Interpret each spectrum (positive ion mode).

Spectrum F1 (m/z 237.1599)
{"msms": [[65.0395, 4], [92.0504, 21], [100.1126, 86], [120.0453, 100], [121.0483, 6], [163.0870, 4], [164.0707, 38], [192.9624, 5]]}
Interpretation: [M+H]+, C13H20N2O2, CCN(CC)CCOC(=O)c1ccc(N)cc1, Procaine [level 2]. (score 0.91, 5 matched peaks). Observed at 10.9 min.
Annotated peaks: m/z 92.0504 C6H6N+; m/z 100.1126 C6H14N+; m/z 120.0453 C7H6NO+ from *C(=O)c1ccc(N)cc1; m/z 164.0707 C9H10NO2+ from *CCOC(=O)c1ccc(N)cc1

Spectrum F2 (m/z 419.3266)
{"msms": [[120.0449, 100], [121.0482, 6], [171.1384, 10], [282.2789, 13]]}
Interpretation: C25H43N2O3+; most likely C25H42N2O3 as [M+H]+. No structure assigned. Likely class: Benzene and substituted derivatives. (p = 0.94). Observed at 10.9 min.
Annotated peaks: m/z 120.0449 C7H6NO+; m/z 171.1384 C10H19O2+; m/z 282.2789 C18H36NO+

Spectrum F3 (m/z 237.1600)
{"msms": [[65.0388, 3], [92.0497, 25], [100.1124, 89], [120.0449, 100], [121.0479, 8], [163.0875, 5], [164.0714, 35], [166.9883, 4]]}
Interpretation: Level 2: Procaine | C13H20N2O2 | [M+H]+ | CCN(CC)CCOC(=O)c1ccc(N)cc1. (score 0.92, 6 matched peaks). Observed at 10.9 min.
Annotated peaks: m/z 92.0497 C6H6N+; m/z 100.1124 C6H14N+; m/z 120.0449 C7H6NO+ from *C(=O)c1ccc(N)cc1; m/z 164.0714 C9H10NO2+ from *CCOC(=O)c1ccc(N)cc1

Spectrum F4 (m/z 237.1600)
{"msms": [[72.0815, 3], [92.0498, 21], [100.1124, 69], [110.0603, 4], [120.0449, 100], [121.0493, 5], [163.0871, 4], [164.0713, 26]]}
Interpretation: [M+H]+ of Procaine (C13H20N2O2); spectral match. CCN(CC)CCOC(=O)c1ccc(N)cc1. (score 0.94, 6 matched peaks). Observed at 10.9 min.
Annotated peaks: m/z 72.0815 C4H10N+ from *N(CC)CC; m/z 92.0498 C6H6N+; m/z 100.1124 C6H14N+; m/z 120.0449 C7H6NO+ from *C(=O)c1ccc(N)cc1; m/z 164.0713 C9H10NO2+ from *CCOC(=O)c1ccc(N)cc1

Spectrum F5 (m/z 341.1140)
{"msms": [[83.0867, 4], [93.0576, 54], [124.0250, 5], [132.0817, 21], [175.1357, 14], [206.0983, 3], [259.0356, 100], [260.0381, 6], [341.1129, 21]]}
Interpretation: C19H21N2S2+; most likely C19H20N2S2 as [M+H]+. No structure assigned. Likely class: Benzothiazoles. (p = 0.97). Observed at 10.9 min.
Possible structures for C19H20N2S2 [M+H]+ (probability): c1ccc2sc(Sc3ccc(NC4CCCCC4)cc3)nc2c1 (in silico): 0.20; N-(1,3-benzothiazol-2-ylsulfanyl)-N-cyclohexylaniline, c1ccc(N(Sc2nc3ccccc3s2)C2CCCCC2)cc1: 0.05; something else: 0.75
Annotated peaks: m/z 93.0576 C6H7N+•; m/z 124.0250 C3H10NS2+; m/z 132.0817 C9H10N+; m/z 175.1357 C12H17N+•; m/z 259.0356 C13H11N2S2+; m/z 341.1129 precursor

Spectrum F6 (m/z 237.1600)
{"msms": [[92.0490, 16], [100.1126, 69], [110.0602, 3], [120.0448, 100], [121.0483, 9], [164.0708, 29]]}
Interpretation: [M+H]+, C13H20N2O2, CCN(CC)CCOC(=O)c1ccc(N)cc1, Procaine [level 2]. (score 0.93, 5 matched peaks). Observed at 11.0 min.
Annotated peaks: m/z 92.0490 C6H6N+; m/z 100.1126 C6H14N+; m/z 120.0448 C7H6NO+ from *C(=O)c1ccc(N)cc1; m/z 164.0708 C9H10NO2+ from *CCOC(=O)c1ccc(N)cc1

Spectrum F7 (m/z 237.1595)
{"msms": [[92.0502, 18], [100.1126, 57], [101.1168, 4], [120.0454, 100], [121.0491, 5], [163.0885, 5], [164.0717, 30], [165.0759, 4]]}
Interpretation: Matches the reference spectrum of Procaine. Formula C13H20N2O2, ion [M+H]+, structure C(COC(=O)c1ccc(N)cc1)N(CC)CC. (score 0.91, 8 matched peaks). Observed at 11.0 min.
Annotated peaks: m/z 92.0502 C6H6N+; m/z 100.1126 C6H14N+; m/z 120.0454 C7H6NO+ from *C(=O)c1ccc(N)cc1; m/z 164.0717 C9H10NO2+ from *CCOC(=O)c1ccc(N)cc1

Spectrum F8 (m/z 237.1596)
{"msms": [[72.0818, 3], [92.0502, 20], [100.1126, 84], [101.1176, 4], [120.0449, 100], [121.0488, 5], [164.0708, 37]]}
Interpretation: Neutral formula C13H20N2O2 ([M+H]+); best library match Procaine, SMILES CCN(CC)CCOC(=O)c1ccc(N)cc1. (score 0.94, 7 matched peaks). Observed at 11.0 min.
Annotated peaks: m/z 72.0818 C4H10N+ from *N(CC)CC; m/z 92.0502 C6H6N+; m/z 100.1126 C6H14N+; m/z 120.0449 C7H6NO+ from *C(=O)c1ccc(N)cc1; m/z 164.0708 C9H10NO2+ from *CCOC(=O)c1ccc(N)cc1

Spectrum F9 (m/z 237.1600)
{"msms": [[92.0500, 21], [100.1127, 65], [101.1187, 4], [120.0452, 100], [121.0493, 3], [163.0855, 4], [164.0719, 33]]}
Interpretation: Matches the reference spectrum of Procaine. Formula C13H20N2O2, ion [M+H]+, structure CCN(CC)CCOC(=O)c1ccc(N)cc1. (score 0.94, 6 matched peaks). Observed at 11.1 min.
Annotated peaks: m/z 92.0500 C6H6N+; m/z 100.1127 C6H14N+; m/z 120.0452 C7H6NO+ from *C(=O)c1ccc(N)cc1; m/z 164.0719 C9H10NO2+ from *CCOC(=O)c1ccc(N)cc1

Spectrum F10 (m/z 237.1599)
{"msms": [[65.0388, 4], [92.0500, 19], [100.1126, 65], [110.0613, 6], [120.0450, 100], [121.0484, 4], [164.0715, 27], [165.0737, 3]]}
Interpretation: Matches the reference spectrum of Procaine. Formula C13H20N2O2, ion [M+H]+, structure CCN(CC)CCOC(=O)c1ccc(N)cc1. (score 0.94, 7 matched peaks). Observed at 11.1 min.
Annotated peaks: m/z 92.0500 C6H6N+; m/z 100.1126 C6H14N+; m/z 120.0450 C7H6NO+ from *C(=O)c1ccc(N)cc1; m/z 164.0715 C9H10NO2+ from *CCOC(=O)c1ccc(N)cc1

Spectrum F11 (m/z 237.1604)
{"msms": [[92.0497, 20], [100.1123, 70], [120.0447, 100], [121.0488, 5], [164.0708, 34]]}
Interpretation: Putatively Procaine (C13H20N2O2, [M+H]+): CCN(CC)CCOC(=O)c1ccc(N)cc1. Observed at 11.1 min.
Annotated peaks: m/z 92.0497 C6H6N+; m/z 100.1123 C6H14N+; m/z 120.0447 C7H6NO+ from *C(=O)c1ccc(N)cc1; m/z 164.0708 C9H10NO2+ from *CCOC(=O)c1ccc(N)cc1

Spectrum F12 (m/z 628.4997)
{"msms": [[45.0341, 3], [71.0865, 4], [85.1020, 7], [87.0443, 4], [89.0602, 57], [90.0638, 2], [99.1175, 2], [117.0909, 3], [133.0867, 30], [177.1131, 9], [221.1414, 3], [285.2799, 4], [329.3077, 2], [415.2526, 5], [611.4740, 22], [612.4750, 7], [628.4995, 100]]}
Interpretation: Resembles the [M+NH4]+ spectrum of Polidocanol (CCCCCCCCCCCCOCCOCCOCCOCCOCCOCCOCCOCCOCCO, m/z 600.4681); the precursor differs by +C2H4. 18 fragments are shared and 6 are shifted. So [M+NH4]+ of C32H66O10. Probably C2H4 more (chain two carbons longer, or two methyls); the site is not known. The link is tentative. Observed at 11.2 min.
Annotated peaks: m/z 45.0341 C2H5O+; m/z 71.0865 C5H11+; m/z 85.1020 C6H13+; m/z 87.0443 C4H7O2+; m/z 89.0602 C4H9O2+; m/z 99.1175 C7H15+; m/z 117.0909 C6H13O2+; m/z 133.0867 C6H13O3+; m/z 177.1131 C8H17O4+; m/z 285.2799 C18H37O2+; m/z 329.3077 C20H41O3+; m/z 611.4740 C32H67O10+; m/z 628.4995 precursor

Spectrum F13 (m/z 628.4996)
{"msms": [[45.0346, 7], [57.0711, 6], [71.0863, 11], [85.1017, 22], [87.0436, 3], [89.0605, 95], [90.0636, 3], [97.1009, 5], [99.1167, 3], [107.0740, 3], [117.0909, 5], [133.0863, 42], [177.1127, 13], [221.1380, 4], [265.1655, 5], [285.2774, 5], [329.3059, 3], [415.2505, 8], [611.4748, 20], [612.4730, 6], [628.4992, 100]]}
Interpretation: Level 3: related to the [M+NH4]+ ion of Polidocanol, CCCCCCCCCCCCOCCOCCOCCOCCOCCOCCOCCOCCOCCO, with +C2H4 (+28.0313 Da). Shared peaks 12, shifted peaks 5. Likely C32H66O10, observed as [M+NH4]+. Likely change: C2H4 more (chain two carbons longer, or two methyls). The link is tentative. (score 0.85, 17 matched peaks). Observed at 11.2 min.
Annotated peaks: m/z 45.0346 C2H5O+; m/z 71.0863 C5H11+; m/z 85.1017 C6H13+; m/z 87.0436 C4H7O2+; m/z 89.0605 C4H9O2+; m/z 97.1009 C7H13+; m/z 99.1167 C7H15+; m/z 117.0909 C6H13O2+; m/z 133.0863 C6H13O3+; m/z 177.1127 C8H17O4+; m/z 221.1380 C10H21O5+; m/z 265.1655 C12H25O6+; m/z 329.3059 C20H41O3+; m/z 611.4748 C32H67O10+; m/z 628.4992 precursor

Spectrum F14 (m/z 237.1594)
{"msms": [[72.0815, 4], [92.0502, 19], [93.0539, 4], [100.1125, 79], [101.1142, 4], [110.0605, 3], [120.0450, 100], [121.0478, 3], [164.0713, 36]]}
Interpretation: Level 2: Procaine | C13H20N2O2 | [M+H]+ | CCN(CC)CCOC(=O)c1ccc(N)cc1. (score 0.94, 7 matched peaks). Observed at 11.2 min.
Annotated peaks: m/z 72.0815 C4H10N+ from *N(CC)CC; m/z 92.0502 C6H6N+; m/z 100.1125 C6H14N+; m/z 120.0450 C7H6NO+ from *C(=O)c1ccc(N)cc1; m/z 164.0713 C9H10NO2+ from *CCOC(=O)c1ccc(N)cc1

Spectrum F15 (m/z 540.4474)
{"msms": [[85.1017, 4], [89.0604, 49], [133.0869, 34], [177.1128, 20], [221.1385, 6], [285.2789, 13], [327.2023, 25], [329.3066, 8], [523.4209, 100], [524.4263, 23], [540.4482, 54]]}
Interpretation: C28H62NO8+; most likely C28H58O8 as [M+NH4]+. No structure assigned. (p = 0.95). Observed at 11.2 min.
Possible structures for C28H58O8 [M+NH4]+ (probability): CCCCCCCCCCCCCCOCCOCCOCCOCCOCCOCCOCCO: 0.52; something else: 0.48
Annotated peaks: m/z 85.1017 C6H13+; m/z 285.2789 C18H37O2+; m/z 327.2023 C14H31O8+; m/z 523.4209 C28H59O8+; m/z 540.4482 precursor

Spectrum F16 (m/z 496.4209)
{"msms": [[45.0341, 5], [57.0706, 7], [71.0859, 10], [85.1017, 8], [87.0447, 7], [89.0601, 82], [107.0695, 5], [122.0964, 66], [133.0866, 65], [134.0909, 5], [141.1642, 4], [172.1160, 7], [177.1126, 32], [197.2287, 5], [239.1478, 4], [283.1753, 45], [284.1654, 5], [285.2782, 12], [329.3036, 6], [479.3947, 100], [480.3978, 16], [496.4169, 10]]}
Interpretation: Composition C26H58NO7+; not identified further. Likely class: Organooxygen compounds. (p = 0.97). Observed at 11.2 min.
Annotated peaks: m/z 45.0341 C2H5O+; m/z 57.0706 C4H9+; m/z 71.0859 C5H11+; m/z 85.1017 C6H13+; m/z 87.0447 C4H7O2+; m/z 283.1753 C12H27O7+; m/z 479.3947 C26H55O7+; m/z 496.4169 precursor

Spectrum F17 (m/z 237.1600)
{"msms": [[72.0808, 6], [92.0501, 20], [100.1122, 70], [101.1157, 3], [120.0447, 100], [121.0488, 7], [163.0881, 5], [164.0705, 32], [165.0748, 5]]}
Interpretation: Level 2: Procaine | C13H20N2O2 | [M+H]+ | CCN(CC)CCOC(=O)c1ccc(N)cc1. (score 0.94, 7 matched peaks). Observed at 11.3 min.
Annotated peaks: m/z 72.0808 C4H10N+ from *N(CC)CC; m/z 92.0501 C6H6N+; m/z 100.1122 C6H14N+; m/z 120.0447 C7H6NO+ from *C(=O)c1ccc(N)cc1; m/z 164.0705 C9H10NO2+ from *CCOC(=O)c1ccc(N)cc1

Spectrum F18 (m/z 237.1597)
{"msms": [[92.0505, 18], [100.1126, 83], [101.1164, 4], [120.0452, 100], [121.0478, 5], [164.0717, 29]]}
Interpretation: [M+H]+, C13H20N2O2, CCN(CC)CCOC(=O)c1ccc(N)cc1, Procaine [level 2]. Observed at 11.3 min.
Annotated peaks: m/z 92.0505 C6H6N+; m/z 100.1126 C6H14N+; m/z 120.0452 C7H6NO+ from *C(=O)c1ccc(N)cc1; m/z 164.0717 C9H10NO2+ from *CCOC(=O)c1ccc(N)cc1

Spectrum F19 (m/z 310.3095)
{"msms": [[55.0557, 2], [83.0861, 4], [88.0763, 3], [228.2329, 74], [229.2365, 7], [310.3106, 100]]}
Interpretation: C20H40NO+; most likely C20H39NO as [M+H]+. No structure assigned. (p = 0.90). Observed at 11.3 min.
Possible structures for C20H39NO [M+H]+ (probability): N-cyclohexyltetradecanamide, CCCCCCCCCCCCCC(=O)NC1CCCCC1: 0.33; something else: 0.67
Annotated peaks: m/z 83.0861 C6H11+; m/z 88.0763 C4H10NO+; m/z 228.2329 C14H30NO+; m/z 310.3106 precursor

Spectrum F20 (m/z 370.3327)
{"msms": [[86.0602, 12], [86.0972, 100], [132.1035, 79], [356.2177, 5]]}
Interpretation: Composition C22H44NO3+; not identified further. (p = 0.95). Observed at 11.3 min.
Annotated peaks: m/z 86.0602 C4H8NO+; m/z 86.0972 C5H12N+

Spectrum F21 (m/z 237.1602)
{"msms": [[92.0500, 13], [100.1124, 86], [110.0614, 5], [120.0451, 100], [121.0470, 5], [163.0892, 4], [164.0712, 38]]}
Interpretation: Putatively Procaine (C13H20N2O2, [M+H]+): CCN(CC)CCOC(=O)c1ccc(N)cc1. Observed at 11.3 min.
Annotated peaks: m/z 92.0500 C6H6N+; m/z 100.1124 C6H14N+; m/z 120.0451 C7H6NO+ from *C(=O)c1ccc(N)cc1; m/z 164.0712 C9H10NO2+ from *CCOC(=O)c1ccc(N)cc1

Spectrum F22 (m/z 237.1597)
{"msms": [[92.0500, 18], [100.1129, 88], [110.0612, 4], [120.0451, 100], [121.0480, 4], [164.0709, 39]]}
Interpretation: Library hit: Procaine; C13H20N2O2; [M+H]+; CCN(CC)CCOC(=O)c1ccc(N)cc1. Observed at 11.4 min.
Annotated peaks: m/z 92.0500 C6H6N+; m/z 100.1129 C6H14N+; m/z 120.0451 C7H6NO+ from *C(=O)c1ccc(N)cc1; m/z 164.0709 C9H10NO2+ from *CCOC(=O)c1ccc(N)cc1

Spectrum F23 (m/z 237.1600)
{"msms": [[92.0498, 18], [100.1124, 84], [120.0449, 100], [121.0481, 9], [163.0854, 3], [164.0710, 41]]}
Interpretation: Neutral formula C13H20N2O2 ([M+H]+); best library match Procaine, SMILES CCN(CC)CCOC(=O)c1ccc(N)cc1. Observed at 11.4 min.
Annotated peaks: m/z 92.0498 C6H6N+; m/z 100.1124 C6H14N+; m/z 120.0449 C7H6NO+ from *C(=O)c1ccc(N)cc1; m/z 164.0710 C9H10NO2+ from *CCOC(=O)c1ccc(N)cc1

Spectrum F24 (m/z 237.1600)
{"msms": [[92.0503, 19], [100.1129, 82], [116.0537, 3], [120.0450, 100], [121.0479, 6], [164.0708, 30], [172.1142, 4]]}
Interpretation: C13H20N2O2, seen as [M+H]+. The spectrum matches Procaine, CCN(CC)CCOC(=O)c1ccc(N)cc1 (MSI level 2). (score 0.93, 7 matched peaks). Observed at 11.4 min.
Annotated peaks: m/z 92.0503 C6H6N+; m/z 100.1129 C6H14N+; m/z 120.0450 C7H6NO+ from *C(=O)c1ccc(N)cc1; m/z 164.0708 C9H10NO2+ from *CCOC(=O)c1ccc(N)cc1

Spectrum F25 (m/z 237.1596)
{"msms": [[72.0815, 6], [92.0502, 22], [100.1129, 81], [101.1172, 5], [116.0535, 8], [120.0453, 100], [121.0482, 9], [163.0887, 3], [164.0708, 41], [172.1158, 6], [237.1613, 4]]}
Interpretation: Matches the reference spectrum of Procaine. Formula C13H20N2O2, ion [M+H]+, structure CCN(CC)CCOC(=O)c1ccc(N)cc1. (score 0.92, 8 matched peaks). Observed at 11.4 min.
Annotated peaks: m/z 72.0815 C4H10N+ from *N(CC)CC; m/z 92.0502 C6H6N+; m/z 100.1129 C6H14N+; m/z 120.0453 C7H6NO+ from *C(=O)c1ccc(N)cc1; m/z 164.0708 C9H10NO2+ from *CCOC(=O)c1ccc(N)cc1; m/z 237.1613 precursor

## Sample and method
MS platform: ESI-qQTOF Impact II
Preparation in this study: Cultures 7 days at 28 C, ethyl acetate extraction; 2 ul injected on BEH C18 column, water/acetonitrile gradient with formic acid; Bruker Impact II QqTOF, positive mode, data-dependent MS/MS.
Run type: medium control
Medium: A1
Method: positive mode UPLC-MS/MS
Extract: ethyl acetate crude extract
Data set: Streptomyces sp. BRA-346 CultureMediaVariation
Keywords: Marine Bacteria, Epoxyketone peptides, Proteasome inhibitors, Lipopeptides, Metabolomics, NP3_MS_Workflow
